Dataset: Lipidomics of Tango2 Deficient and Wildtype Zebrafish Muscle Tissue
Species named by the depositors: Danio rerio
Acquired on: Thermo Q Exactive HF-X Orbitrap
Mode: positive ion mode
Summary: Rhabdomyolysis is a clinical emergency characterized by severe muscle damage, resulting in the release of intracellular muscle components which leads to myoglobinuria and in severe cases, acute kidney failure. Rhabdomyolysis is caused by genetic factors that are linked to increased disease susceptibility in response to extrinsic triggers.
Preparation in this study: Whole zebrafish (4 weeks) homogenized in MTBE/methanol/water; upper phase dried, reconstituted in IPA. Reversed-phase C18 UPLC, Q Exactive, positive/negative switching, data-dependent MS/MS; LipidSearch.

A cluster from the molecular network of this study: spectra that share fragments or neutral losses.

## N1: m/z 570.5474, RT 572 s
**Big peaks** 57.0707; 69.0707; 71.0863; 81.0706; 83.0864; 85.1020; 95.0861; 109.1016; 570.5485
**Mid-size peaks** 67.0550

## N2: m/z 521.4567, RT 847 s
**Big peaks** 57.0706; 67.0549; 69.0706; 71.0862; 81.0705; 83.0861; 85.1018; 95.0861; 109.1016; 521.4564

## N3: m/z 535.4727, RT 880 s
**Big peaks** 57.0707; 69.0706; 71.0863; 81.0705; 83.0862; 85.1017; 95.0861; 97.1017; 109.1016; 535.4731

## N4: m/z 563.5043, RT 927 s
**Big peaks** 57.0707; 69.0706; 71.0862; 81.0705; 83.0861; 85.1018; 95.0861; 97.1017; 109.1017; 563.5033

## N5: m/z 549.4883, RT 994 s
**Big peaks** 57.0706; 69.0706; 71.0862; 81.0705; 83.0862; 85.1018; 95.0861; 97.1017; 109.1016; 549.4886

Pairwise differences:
N5 - N2: 28.0317 (+C2H4)
N5 - N3: 14.0156 (+CH2)
N4 - N5: 14.0160 (+CH2)
N1 - N3: 35.0746 (+CH9N)

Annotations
N5: Ion C35H65O4+, likely [M+H-H2O]+ of C35H66O5; structure open. Class: Glycerolipids. Confidence 0.97.
N2: The ion is C33H61O4+. Class: Glycerolipids.
N3: The ion is C34H63O4+. Class: Glycerolipids.
N4: The ion is C36H67O4+.
N1: Level 4: C35H72NO4+.
